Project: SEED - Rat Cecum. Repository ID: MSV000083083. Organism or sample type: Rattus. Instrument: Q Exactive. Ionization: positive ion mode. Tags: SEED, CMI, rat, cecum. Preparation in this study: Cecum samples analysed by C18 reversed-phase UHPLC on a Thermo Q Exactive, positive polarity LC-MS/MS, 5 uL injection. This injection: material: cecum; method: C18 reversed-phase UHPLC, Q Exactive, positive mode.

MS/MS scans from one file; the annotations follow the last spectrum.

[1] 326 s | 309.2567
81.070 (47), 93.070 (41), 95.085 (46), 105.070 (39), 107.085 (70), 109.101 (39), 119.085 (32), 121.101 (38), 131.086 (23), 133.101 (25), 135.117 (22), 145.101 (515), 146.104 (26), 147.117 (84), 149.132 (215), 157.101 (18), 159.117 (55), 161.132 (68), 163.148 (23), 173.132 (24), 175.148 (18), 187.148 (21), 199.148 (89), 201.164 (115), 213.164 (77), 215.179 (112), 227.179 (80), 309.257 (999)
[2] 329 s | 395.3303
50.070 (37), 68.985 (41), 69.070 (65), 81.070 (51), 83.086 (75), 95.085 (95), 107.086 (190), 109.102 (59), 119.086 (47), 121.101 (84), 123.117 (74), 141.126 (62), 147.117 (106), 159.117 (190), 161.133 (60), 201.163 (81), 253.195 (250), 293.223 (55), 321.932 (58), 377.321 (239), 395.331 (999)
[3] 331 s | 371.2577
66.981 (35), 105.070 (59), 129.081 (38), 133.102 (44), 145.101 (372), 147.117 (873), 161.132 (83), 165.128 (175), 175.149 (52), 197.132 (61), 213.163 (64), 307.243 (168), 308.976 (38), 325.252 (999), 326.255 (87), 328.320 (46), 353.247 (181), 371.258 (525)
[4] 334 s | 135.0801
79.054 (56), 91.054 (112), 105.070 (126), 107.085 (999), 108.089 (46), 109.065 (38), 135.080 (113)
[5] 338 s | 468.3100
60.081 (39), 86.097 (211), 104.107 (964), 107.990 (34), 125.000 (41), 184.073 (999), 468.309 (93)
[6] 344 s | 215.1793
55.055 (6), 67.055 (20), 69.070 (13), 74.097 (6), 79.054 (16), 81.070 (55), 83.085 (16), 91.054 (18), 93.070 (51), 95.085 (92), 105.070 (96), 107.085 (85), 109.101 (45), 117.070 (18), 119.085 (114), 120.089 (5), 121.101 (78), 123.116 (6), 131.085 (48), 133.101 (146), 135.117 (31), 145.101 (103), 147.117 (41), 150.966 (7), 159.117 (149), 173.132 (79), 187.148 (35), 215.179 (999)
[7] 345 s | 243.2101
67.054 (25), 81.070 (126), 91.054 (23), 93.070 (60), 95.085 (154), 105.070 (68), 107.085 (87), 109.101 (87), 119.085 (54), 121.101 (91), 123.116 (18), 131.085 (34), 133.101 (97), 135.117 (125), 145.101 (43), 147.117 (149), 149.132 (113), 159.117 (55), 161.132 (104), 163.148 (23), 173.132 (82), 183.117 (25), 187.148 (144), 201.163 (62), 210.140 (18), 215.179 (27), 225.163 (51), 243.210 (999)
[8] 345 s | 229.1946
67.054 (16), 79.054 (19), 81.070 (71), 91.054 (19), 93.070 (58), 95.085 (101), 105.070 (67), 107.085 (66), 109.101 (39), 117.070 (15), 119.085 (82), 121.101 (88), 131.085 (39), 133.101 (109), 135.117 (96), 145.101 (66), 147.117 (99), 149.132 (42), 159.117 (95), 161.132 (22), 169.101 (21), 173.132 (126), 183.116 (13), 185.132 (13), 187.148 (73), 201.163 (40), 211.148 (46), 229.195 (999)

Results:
1 (309.2567): The ion is C23H33+. Possibly formed in the source. Confidence 0.96.
2 (395.3303): The ion is C28H43O+. Likely class: Steroids and steroid derivatives. Confidence 1.00.
3 (371.2577): The ion is C24H35O3+. Confidence 1.00.
4 (135.0801): The ion is C9H11O+. Likely class: Benzene and substituted derivatives. Confidence 1.00.
5 (468.3100): lysophosphatidylcholine; LPC 14:0; C22H46NO7P; [M+H]+.
6 (215.1793): The ion is C16H23+.
7 (243.2101): The ion is C18H27+.
8 (229.1946): The ion is C17H25+.
